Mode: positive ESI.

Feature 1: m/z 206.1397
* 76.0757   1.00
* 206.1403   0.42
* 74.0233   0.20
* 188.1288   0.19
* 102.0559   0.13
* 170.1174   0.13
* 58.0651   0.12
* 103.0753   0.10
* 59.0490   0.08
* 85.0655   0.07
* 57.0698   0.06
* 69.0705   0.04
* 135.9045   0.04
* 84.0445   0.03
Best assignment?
Putatively Dexpanthenol (C9H19NO4, [M+H]+): CC(C)(CO)C(O)C(=O)NCCCO Regioisomers cannot be ruled out by MS2. Retention 4.8 min.
Peak formulas, by exact mass: 57.0698 C4H9+ | 58.0651 C3H8N+ | 59.0490 C3H7O+ | 69.0705 C5H9+ | 74.0233 C2H4NO2+ | 76.0757 C3H10NO+ | 84.0445 C4H6NO+ | 85.0655 C5H9O+ | 102.0559 C4H8NO2+ (*C(=O)NCCCO) | 103.0753 C5H11O2+ (*C(O)C(C)(C)CO) | 170.1174 C9H16NO2+ (loss of 2 H2O) | 188.1288 C9H18NO3+ (loss of H2O) | 206.1403 C9H20NO4+ precursor

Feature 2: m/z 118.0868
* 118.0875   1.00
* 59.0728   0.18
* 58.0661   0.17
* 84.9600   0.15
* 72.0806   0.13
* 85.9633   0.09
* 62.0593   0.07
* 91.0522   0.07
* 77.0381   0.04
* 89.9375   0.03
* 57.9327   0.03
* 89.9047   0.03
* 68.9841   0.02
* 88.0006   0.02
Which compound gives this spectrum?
Composition C5H12NO2+; not identified further. Retention 5.9 min.
Peak formulas, by exact mass: 58.0661 C3H8N+ (loss of C2H4O2) | 62.0593 C2H8NO+ (loss of C3H4O) | 72.0806 C4H10N+ (loss of CH2O2) | 118.0875 C5H12NO2+ precursor

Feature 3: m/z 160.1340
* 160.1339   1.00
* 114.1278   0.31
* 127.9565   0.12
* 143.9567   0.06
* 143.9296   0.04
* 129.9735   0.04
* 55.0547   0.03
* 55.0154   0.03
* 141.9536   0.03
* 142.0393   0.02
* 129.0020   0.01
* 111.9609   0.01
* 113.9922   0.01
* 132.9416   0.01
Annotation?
Composition C8H18NO2+; not identified further. Class: Carboxylic acids and derivatives. Retention 7.9 min.
Peak formulas, by exact mass: 55.0547 C4H7+ | 114.1278 C7H16N+ (loss of CH2O2) | 160.1339 C8H18NO2+ precursor

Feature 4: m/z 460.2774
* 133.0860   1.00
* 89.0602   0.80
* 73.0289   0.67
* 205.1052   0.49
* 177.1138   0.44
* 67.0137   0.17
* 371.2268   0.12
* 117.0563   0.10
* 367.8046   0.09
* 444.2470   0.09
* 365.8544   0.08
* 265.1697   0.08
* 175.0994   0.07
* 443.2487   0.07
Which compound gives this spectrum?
Ion C19H42NO11+, likely [M+NH4]+ of C19H38O11; structure open. Retention 8.7 min.
Structure candidates for C19H38O11 [M+NH4]+, most likely first: O=COCCOCCOCCOCCOCCOCCOCCOCCOCCO (in silico): 0.21 | other: 0.79
Peak formulas, by exact mass: 73.0289 C3H5O2+ | 89.0602 C4H9O2+ | 133.0860 C6H13O3+ | 443.2487 C19H39O11+ (loss of NH3)

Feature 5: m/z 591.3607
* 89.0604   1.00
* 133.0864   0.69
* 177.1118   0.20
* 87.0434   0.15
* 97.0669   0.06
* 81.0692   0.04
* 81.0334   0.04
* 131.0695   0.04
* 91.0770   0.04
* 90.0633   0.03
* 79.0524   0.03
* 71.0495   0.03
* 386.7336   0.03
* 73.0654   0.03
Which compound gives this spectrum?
Best structure, with high confidence: HO-PEG13-OH, OCCOCCOCCOCCOCCOCCOCCOCCOCCOCCOCCOCCOCCO (C26H54O14, [M+H]+). Retention 9.3 min.
Structure candidates for C26H54O14 [M+H]+, most likely first: HO-PEG13-OH, OCCOCCOCCOCCOCCOCCOCCOCCOCCOCCOCCOCCOCCO: 0.93 | other: 0.07
Peak formulas, by exact mass: 81.0334 C5H5O+ | 81.0692 C6H9+ | 87.0434 C4H7O2+ | 89.0604 C4H9O2+ (*CCOCCO) | 133.0864 C6H13O3+ (*CCOCCOCCO) | 177.1118 C8H17O4+ (*CCOCCOCCOCCO)

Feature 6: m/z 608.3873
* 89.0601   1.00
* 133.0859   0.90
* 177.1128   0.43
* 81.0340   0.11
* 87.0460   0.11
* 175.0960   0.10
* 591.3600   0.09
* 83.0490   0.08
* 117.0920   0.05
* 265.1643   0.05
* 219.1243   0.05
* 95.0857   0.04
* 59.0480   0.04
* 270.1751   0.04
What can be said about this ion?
Best structure, with high confidence: HO-PEG13-OH, OCCOCCOCCOCCOCCOCCOCCOCCOCCOCCOCCOCCOCCO (C26H54O14, [M+NH4]+). Retention 9.4 min.
Structure candidates for C26H54O14 [M+NH4]+, most likely first: HO-PEG13-OH, OCCOCCOCCOCCOCCOCCOCCOCCOCCOCCOCCOCCOCCO: 0.92 | other: 0.08
Peak formulas, by exact mass: 81.0340 C5H5O+ | 83.0490 C5H7O+ | 89.0601 C4H9O2+ (*CCOCCO) | 95.0857 C7H11+ | 117.0920 C6H13O2+ | 133.0859 C6H13O3+ (*CCOCCOCCO) | 175.0960 C8H15O4+ | 177.1128 C8H17O4+ (*CCOCCOCCOCCO) | 265.1643 C12H25O6+ (*CCOCCOCCOCCOCCOCCO) | 591.3600 C26H55O14+ (loss of NH3)

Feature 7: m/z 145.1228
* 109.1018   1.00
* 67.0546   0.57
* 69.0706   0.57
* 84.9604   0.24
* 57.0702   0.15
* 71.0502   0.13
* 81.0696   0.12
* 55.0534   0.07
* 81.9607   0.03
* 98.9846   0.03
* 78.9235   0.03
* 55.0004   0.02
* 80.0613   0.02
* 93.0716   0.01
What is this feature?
Ion C8H17O2+, likely [M+H]+ of C8H16O2; structure open. Retention 9.5 min.
Peak formulas, by exact mass: 55.0534 C4H7+ (loss of C4H10O2) | 57.0702 C4H9+ (loss of C4H8O2) | 67.0546 C5H7+ (loss of C3H10O2) | 69.0706 C5H9+ (loss of C3H8O2) | 71.0502 C4H7O+ (loss of C4H10O) | 81.0696 C6H9+ (loss of C2H8O2) | 109.1018 C8H13+ (loss of 2 H2O)

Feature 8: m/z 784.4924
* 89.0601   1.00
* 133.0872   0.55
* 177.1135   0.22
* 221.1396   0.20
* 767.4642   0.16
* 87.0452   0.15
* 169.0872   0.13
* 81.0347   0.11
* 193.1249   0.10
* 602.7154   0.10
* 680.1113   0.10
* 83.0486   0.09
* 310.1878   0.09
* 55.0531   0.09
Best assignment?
Best structure, with high confidence: HO-PEG17-OH, OCCOCCOCCOCCOCCOCCOCCOCCOCCOCCOCCOCCOCCOCCOCCOCCOCCO (C34H70O18, [M+NH4]+). Retention 10.3 min.
Structure candidates for C34H70O18 [M+NH4]+, most likely first: HO-PEG17-OH, OCCOCCOCCOCCOCCOCCOCCOCCOCCOCCOCCOCCOCCOCCOCCOCCOCCO: 0.93 | other: 0.07
Peak formulas, by exact mass: 81.0347 C5H5O+ | 83.0486 C5H7O+ | 87.0452 C4H7O2+ | 89.0601 C4H9O2+ (*CCOCCO) | 133.0872 C6H13O3+ (*CCOCCOCCO) | 169.0872 C9H13O3+ | 177.1135 C8H17O4+ (*CCOCCOCCOCCO) | 221.1396 C10H21O5+ (*CCOCCOCCOCCOCCO) | 310.1878 C13H28NO7+ | 767.4642 C34H71O18+ (loss of NH3)

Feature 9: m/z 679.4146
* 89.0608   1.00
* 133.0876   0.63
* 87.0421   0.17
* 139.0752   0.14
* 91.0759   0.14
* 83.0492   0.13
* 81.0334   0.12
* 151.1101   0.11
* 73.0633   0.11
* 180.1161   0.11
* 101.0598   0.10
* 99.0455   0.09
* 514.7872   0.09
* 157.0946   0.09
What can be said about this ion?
Best structure, with high confidence: HO-PEG15-OH, OCCOCCOCCOCCOCCOCCOCCOCCOCCOCCOCCOCCOCCOCCOCCO (C30H62O16, [M+H]+). Retention 12.1 min.
Structure candidates for C30H62O16 [M+H]+, most likely first: HO-PEG15-OH, OCCOCCOCCOCCOCCOCCOCCOCCOCCOCCOCCOCCOCCOCCOCCO: 0.97 | other: 0.03
Peak formulas, by exact mass: 81.0334 C5H5O+ | 83.0492 C5H7O+ | 89.0608 C4H9O2+ (*CCOCCO) | 91.0759 C4H11O2+ (*CCOCCO) | 101.0598 C5H9O2+ | 139.0752 C8H11O2+

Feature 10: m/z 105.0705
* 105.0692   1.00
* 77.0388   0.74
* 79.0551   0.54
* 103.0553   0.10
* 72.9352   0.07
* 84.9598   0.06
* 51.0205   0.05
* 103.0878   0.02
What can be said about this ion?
Composition C8H9+; not identified further. Retention 13.4 min.
Peak formulas, by exact mass: 77.0388 C6H5+ (loss of C2H4) | 79.0551 C6H7+ (loss of C2H2) | 105.0692 C8H9+ precursor

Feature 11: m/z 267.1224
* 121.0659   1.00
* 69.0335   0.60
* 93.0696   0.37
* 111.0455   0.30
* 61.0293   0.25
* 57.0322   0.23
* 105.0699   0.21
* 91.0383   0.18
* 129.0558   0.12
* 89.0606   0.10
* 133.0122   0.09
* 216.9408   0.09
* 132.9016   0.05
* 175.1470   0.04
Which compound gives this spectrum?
Composition C14H19O5+; not identified further. Retention 13.4 min.
Structure candidates for C14H20O6 [M+H-H2O]+, most likely first: Cc1ccc(C2OC(CO)C(O)C(C(O)CO)O2)cc1: 0.06 | Cc1ccc(C2OCC(O)C(C(O)C(O)CO)O2)cc1: 0.06 | other: 0.88
Peak formulas, by exact mass: 61.0293 C2H5O2+ | 69.0335 C4H5O+ | 89.0606 C4H9O2+ | 91.0383 C3H7O3+ | 93.0696 C7H9+ | 105.0699 C8H9+ | 121.0659 C8H9O+ | 129.0558 C6H9O3+

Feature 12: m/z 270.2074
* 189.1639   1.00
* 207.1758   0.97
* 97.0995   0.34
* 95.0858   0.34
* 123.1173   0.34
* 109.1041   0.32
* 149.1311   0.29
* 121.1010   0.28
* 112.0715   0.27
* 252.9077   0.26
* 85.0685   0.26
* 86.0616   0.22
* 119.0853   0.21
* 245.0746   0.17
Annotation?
Composition C15H28NO3+; not identified further. Retention 14.4 min.
Peak formulas, by exact mass: 95.0858 C7H11+ | 119.0853 C9H11+ | 121.1010 C9H13+ | 123.1173 C9H15+ | 189.1639 C14H21+ (loss of CH7NO3) | 207.1758 C14H23O+ (loss of CH5NO2)

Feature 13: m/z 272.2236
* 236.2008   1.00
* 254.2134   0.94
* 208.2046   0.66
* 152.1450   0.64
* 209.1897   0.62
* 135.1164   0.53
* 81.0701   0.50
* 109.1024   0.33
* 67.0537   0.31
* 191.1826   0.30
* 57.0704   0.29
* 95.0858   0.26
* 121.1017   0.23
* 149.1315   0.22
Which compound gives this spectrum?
Composition C15H30NO3+; not identified further. Retention 14.7 min.
Peak formulas, by exact mass: 57.0704 C4H9+ | 67.0537 C5H7+ | 81.0701 C6H9+ | 95.0858 C7H11+ | 109.1024 C8H13+ | 121.1017 C9H13+ | 135.1164 C10H15+ | 209.1897 C14H25O+ (loss of CH5NO2) | 236.2008 C15H26NO+ (loss of 2 H2O)

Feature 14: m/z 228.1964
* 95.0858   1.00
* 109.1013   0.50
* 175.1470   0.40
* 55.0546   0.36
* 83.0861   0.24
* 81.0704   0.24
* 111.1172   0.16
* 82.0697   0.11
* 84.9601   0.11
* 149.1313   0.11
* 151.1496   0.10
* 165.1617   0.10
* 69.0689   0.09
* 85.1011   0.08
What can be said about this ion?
Composition C13H26NO2+; not identified further. Retention 14.8 min.
Peak formulas, by exact mass: 55.0546 C4H7+ | 81.0704 C6H9+ | 83.0861 C6H11+ | 85.1011 C6H13+ | 95.0858 C7H11+ | 109.1013 C8H13+ | 111.1172 C8H15+

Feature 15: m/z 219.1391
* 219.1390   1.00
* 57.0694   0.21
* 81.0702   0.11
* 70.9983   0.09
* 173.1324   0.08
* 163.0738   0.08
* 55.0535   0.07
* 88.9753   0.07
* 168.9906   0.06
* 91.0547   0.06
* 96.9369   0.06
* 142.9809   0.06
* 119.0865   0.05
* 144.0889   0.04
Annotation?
Composition C14H19O2+; not identified further. Retention 15.3 min.
Peak formulas, by exact mass: 55.0535 C4H7+ | 57.0694 C4H9+ | 81.0702 C6H9+ | 91.0547 C7H7+ | 119.0865 C9H11+ | 173.1324 C13H17+ (loss of CH2O2) | 219.1390 C14H19O2+ precursor

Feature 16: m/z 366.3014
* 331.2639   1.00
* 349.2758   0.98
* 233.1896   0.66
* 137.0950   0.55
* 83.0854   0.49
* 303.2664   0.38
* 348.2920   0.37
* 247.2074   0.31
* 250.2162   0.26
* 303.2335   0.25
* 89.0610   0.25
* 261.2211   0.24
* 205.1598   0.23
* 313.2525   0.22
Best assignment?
Composition C22H40NO3+; not identified further. Retention 16.0 min.
Peak formulas, by exact mass: 83.0854 C6H11+ | 205.1598 C14H21O+ | 233.1896 C16H25O+ | 250.2162 C16H28NO+ | 261.2211 C18H29O+ | 303.2335 C20H31O2+ (loss of C2H9NO) | 313.2525 C22H33O+ (loss of 2 H2O + NH3) | 331.2639 C22H35O2+ (loss of H2O + NH3) | 348.2920 C22H38NO2+ (loss of H2O) | 349.2758 C22H37O3+ (loss of NH3)

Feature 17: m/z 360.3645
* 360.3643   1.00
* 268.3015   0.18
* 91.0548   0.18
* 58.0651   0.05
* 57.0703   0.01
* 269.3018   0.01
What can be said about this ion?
Cetalkonium, CCCCCCCCCCCCCCCC[N+](C)(C)Cc1ccccc1 or a close isomer (C25H46N, [M]+). Retention 16.1 min.
Structure candidates for C25H46N [M]+, most likely first: Cetalkonium, CCCCCCCCCCCCCCCC[N+](C)(C)Cc1ccccc1: 0.97 | other: 0.03
Peak formulas, by exact mass: 58.0651 C3H8N+ | 91.0548 C7H7+ | 268.3015 C18H38N+ (loss of C7H8) | 360.3643 C25H46N+ precursor

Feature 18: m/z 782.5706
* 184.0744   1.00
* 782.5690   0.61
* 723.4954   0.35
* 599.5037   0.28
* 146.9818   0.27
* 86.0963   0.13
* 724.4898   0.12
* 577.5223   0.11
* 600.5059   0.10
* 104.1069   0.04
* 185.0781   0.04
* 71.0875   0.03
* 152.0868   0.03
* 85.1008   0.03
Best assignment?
[M+Na]+ of C42H82NO8P. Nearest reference: PC 34:1; the fit is partial. Only the total of carbons and double bonds is known. Retention 16.2 min.
Peak formulas, by exact mass: 86.0963 C5H12N+ | 146.9818 C2H5NaO4P+ | 723.4954 C39H73NaO8P+ (loss of C3H9N) | 782.5690 C42H82NNaO8P+ precursor

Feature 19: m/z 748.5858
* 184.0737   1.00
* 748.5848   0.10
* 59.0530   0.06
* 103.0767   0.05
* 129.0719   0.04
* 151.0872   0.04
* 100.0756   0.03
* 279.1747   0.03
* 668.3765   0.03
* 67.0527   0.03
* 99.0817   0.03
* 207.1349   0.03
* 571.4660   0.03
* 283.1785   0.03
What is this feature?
Fragments are those of a phosphatidylcholine. Mass fits PC 33:0, C41H82NO8P, as [M+H]+. Sum composition; the individual chains are not resolved. Retention 16.3 min.
Peak formulas, by exact mass: 184.0737 C5H15NO4P+ | 748.5848 C41H83NO8P+ precursor

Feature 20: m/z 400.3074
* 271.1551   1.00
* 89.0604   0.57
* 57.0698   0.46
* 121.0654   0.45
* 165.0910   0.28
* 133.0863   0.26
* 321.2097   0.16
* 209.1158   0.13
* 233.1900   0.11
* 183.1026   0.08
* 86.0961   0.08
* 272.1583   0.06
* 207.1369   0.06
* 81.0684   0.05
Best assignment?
Composition C22H42NO5+; not identified further. Class: Benzene and substituted derivatives. Retention 16.5 min.
Peak formulas, by exact mass: 57.0698 C4H9+ | 121.0654 C8H9O+ | 165.0910 C10H13O2+ | 183.1026 C10H15O3+ | 271.1551 C14H23O5+

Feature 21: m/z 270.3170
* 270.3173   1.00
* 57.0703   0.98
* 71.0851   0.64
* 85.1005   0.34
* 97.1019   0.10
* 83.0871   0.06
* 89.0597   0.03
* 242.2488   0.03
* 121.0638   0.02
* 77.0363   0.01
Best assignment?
Composition C18H40N+; not identified further. Retention 16.5 min.
Peak formulas, by exact mass: 57.0703 C4H9+ | 71.0851 C5H11+ | 85.1005 C6H13+ | 97.1019 C7H13+ | 270.3173 C18H40N+ precursor

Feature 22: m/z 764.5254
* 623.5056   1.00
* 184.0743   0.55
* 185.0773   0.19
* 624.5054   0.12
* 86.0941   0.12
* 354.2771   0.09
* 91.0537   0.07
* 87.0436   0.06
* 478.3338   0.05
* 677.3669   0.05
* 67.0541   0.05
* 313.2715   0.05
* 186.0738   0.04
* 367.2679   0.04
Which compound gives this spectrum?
Composition C43H75NO8P+; not identified further. Retention 16.7 min.
Peak formulas, by exact mass: 67.0541 C5H7+ | 87.0436 C4H7O2+ | 91.0537 C7H7+ | 184.0743 C5H15NO4P+ | 354.2771 C17H41NO4P+ | 623.5056 C41H67O4+

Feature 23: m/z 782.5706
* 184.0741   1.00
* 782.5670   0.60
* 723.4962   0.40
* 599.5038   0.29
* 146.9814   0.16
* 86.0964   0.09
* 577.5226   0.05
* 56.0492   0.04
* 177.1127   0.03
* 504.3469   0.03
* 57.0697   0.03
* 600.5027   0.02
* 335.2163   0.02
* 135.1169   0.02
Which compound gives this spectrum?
C42H82NO8P, [M+Na]+: PC 34:1 or an isomer (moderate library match). Retention 16.7 min.
Peak formulas, by exact mass: 86.0964 C5H12N+ | 146.9814 C2H5NaO4P+ | 782.5670 C42H82NNaO8P+ precursor

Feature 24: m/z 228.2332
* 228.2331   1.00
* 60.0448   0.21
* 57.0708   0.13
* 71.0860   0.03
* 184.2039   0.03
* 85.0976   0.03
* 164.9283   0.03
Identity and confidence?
Ion C14H30NO+, likely [M+H]+ of C14H29NO; structure open. Retention 16.9 min.
Structure candidates for C14H29NO [M+H]+, most likely first: N-dodecylacetamide, CCCCCCCCCCCCNC(C)=O: 0.48 | other: 0.52
Peak formulas, by exact mass: 57.0708 C4H9+ | 60.0448 C2H6NO+ | 71.0860 C5H11+ | 228.2331 C14H30NO+ precursor

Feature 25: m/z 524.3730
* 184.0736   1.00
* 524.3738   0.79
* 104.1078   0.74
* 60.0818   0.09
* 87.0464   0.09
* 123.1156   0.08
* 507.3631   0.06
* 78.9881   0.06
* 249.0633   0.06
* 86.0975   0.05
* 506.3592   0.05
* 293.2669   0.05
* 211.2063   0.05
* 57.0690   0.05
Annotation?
Level 3: LPC 18:0 | C26H54NO7P | [M+H]+. The spectrum gives chain length, not branching or attachment site. Retention 16.9 min.
Peak formulas, by exact mass: 60.0818 C3H10N+ | 86.0975 C5H12N+ | 104.1078 C5H14NO+ | 184.0736 C5H15NO4P+ | 211.2063 C14H27O+ | 524.3738 C26H55NO7P+ precursor

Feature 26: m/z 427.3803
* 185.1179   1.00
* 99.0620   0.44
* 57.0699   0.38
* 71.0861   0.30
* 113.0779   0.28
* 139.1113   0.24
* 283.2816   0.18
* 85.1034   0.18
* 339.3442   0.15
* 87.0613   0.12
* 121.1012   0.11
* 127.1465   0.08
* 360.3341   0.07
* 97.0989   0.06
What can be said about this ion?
Ion C26H51O4+, likely [M+H]+ of C26H50O4; structure open. Retention 17.0 min.
Peak formulas, by exact mass: 57.0699 C4H9+ | 71.0861 C5H11+ | 121.1012 C9H13+ | 139.1113 C9H15O+ | 185.1179 C10H17O3+

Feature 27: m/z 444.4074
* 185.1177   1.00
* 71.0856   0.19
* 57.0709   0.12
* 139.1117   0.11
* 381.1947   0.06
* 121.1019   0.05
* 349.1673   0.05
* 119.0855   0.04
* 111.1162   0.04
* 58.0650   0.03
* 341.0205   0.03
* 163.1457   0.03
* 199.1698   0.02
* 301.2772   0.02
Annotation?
Ion C26H54NO4+, likely [M+NH4]+ of C26H50O4; structure open. Retention 17.0 min.
Structure candidates for C26H50O4 [M+NH4]+, most likely first: bis (2ethylhexyl) sebacate, CCCCC(CC)COC(=O)CCCCCCCCC(=O)OCC(CC)CCCC: 0.10 | bis(2,2,4-trimethylpentyl) decanedioate, CC(C)CC(C)(C)COC(=O)CCCCCCCCC(=O)OCC(C)(C)CC(C)C: 0.03 | other: 0.87
Peak formulas, by exact mass: 57.0709 C4H9+ | 71.0856 C5H11+ | 111.1162 C8H15+ | 119.0855 C9H11+ | 121.1019 C9H13+ | 139.1117 C9H15O+ | 185.1177 C10H17O3+

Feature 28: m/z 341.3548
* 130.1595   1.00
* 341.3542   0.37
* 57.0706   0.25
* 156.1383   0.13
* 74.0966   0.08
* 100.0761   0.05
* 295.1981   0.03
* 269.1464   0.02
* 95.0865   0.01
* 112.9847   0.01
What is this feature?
Ion C21H45N2O+, likely [M+H]+ of C21H44N2O; structure open. Class: Organic carbonic acids and derivatives. Retention 17.3 min.
Structure candidates for C21H44N2O [M+H]+, most likely first: 1,1-dibutyl-3-dodecylurea, CCCCCCCCCCCCNC(=O)N(CCCC)CCCC: 0.48 | other: 0.52
Peak formulas, by exact mass: 57.0706 C4H9+ | 74.0966 C4H12N+ | 100.0761 C5H10NO+ | 130.1595 C8H20N+ | 156.1383 C9H18NO+ | 341.3542 C21H45N2O+ precursor

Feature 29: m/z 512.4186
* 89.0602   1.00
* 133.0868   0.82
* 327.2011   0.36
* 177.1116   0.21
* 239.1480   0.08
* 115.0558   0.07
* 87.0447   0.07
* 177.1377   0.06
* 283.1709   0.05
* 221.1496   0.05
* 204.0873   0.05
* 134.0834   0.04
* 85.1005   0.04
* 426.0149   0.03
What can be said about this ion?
Ion C26H58NO8+, likely [M+NH4]+ of C26H54O8; structure open. Class: Organooxygen compounds. Retention 17.3 min.
Structure candidates for C26H54O8 [M+NH4]+, most likely first: Dodecylheptaglycol, CCCCCCCCCCCCOCCOCCOCCOCCOCCOCCOCCO: 0.30 | CCCCCCCCCCC(C)OCCOCCOCCOCCOCCOCCOCCO (in silico): 0.05 | other: 0.65
Peak formulas, by exact mass: 87.0447 C4H7O2+ | 89.0602 C4H9O2+ | 133.0868 C6H13O3+ | 177.1116 C8H17O4+ | 204.0873 C8H14NO5+ | 327.2011 C14H31O8+

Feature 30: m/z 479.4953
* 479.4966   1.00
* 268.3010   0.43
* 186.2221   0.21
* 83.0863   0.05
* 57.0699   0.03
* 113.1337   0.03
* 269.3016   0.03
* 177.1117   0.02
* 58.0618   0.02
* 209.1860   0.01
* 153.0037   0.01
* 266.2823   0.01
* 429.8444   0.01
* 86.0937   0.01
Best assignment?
Ion C31H63N2O+, likely [M+H]+ of C31H62N2O; structure open. Retention 17.4 min.
Structure candidates for C31H62N2O [M+H]+, most likely first: CCCCCCCCC=CCCCCCCCCNC(=O)NCCCCCCCCCCCC (in silico): 0.18 | other: 0.82
Peak formulas, by exact mass: 57.0699 C4H9+ | 83.0863 C6H11+ | 113.1337 C8H17+ | 186.2221 C12H28N+ | 268.3010 C18H38N+ | 479.4966 C31H63N2O+ precursor

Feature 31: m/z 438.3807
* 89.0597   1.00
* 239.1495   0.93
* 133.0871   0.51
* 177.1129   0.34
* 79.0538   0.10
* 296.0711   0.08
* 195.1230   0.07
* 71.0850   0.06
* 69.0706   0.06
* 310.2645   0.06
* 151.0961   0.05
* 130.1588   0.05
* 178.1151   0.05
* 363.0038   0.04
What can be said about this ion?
Ion C23H52NO6+, likely [M+NH4]+ of C23H48O6; structure open. Retention 17.7 min.
Structure candidates for C23H48O6 [M+NH4]+, most likely first: 2-[2-[2-[2-(2-tridecoxyethoxy)ethoxy]ethoxy]ethoxy]ethanol, CCCCCCCCCCCCCOCCOCCOCCOCCOCCO: 0.14 | CCCCCCCCCCCC(C)OCCOCCOCCOCCOCCO (in silico): 0.09 | CCCCCCCC(CCCCC)OCCOCCOCCOCCOCCO: 0.03 | other: 0.74
Peak formulas, by exact mass: 69.0706 C5H9+ | 71.0850 C5H11+ | 79.0538 C6H7+ | 151.0961 C6H15O4+ | 195.1230 C8H19O5+ | 239.1495 C10H23O6+

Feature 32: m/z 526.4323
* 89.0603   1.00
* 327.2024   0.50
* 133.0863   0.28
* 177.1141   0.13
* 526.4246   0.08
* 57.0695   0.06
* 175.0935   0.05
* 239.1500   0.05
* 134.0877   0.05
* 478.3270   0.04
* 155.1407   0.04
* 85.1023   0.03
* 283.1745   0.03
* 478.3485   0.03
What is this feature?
Ion C27H60NO8+, likely [M+NH4]+ of C27H56O8; structure open. Class: Organooxygen compounds. Retention 17.7 min.
Structure candidates for C27H56O8 [M+NH4]+, most likely first: CCCCCCCCCCCCCOCCOCCOCCOCCOCCOCCOCCO: 0.19 | CCCCCCCCCCCC(C)OCCOCCOCCOCCOCCOCCOCCO (in silico): 0.10 | other: 0.71
Peak formulas, by exact mass: 57.0695 C4H9+ | 239.1500 C10H23O6+ | 327.2024 C14H31O8+

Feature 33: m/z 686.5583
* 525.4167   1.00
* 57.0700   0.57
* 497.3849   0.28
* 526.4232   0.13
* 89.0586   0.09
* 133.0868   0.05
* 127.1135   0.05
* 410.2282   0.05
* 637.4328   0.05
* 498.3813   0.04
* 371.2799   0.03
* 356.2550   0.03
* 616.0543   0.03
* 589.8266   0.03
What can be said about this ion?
Ion C39H76NO8+, likely [M+NH4]+ of C39H72O8; structure open. Retention 17.7 min.
Structure candidates for C39H72O8 [M+NH4]+, most likely first: CCCCCCCCCC(=O)OCC(COC(=O)C(CC)CCCC)(COC(=O)C(CC)CCCC)COC(=O)C(CC)CCCC (in silico): 0.13 | other: 0.87
Peak formulas, by exact mass: 57.0700 C4H9+ | 497.3849 C29H53O6+ | 525.4167 C31H57O6+

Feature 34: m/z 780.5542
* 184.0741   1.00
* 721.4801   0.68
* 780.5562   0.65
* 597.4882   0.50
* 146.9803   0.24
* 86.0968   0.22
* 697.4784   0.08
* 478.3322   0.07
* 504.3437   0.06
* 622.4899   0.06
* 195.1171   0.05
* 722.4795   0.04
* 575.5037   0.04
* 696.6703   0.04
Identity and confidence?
Composition C42H80NNaO8P+; not identified further. Class: Glycerophospholipids. Retention 17.7 min.
Peak formulas, by exact mass: 86.0968 C5H12N+ | 195.1171 C15H15+ | 478.3322 C24H49NO6P+ | 504.3437 C24H52NNaO6P+ | 697.4784 C37H71NaO8P+ (loss of C5H9N) | 721.4801 C39H71NaO8P+ (loss of C3H9N) | 780.5562 C42H80NNaO8P+ precursor

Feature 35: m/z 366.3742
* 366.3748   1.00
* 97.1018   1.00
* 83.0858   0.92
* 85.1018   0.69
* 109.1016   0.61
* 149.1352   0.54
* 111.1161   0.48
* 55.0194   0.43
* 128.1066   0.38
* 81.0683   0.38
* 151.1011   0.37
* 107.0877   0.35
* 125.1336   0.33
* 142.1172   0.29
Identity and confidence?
Composition C24H48NO+; not identified further. Retention 17.8 min.
Peak formulas, by exact mass: 83.0858 C6H11+ | 85.1018 C6H13+ | 97.1018 C7H13+ | 109.1016 C8H13+ | 111.1161 C8H15+ | 125.1336 C9H17+ | 128.1066 C7H14NO+ | 366.3748 C24H48NO+ precursor

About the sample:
Organism: Mus musculus
Instrument: 6545 Q-TOF LC/MS
Extract: chloroform-methanol-water (1:3:1)
Treatment: untreated control
Health: healthy
Latitude and longitude as deposited: 40.00 N, 83.02 W
Material: bronchoalveolar lavage fluid
Title: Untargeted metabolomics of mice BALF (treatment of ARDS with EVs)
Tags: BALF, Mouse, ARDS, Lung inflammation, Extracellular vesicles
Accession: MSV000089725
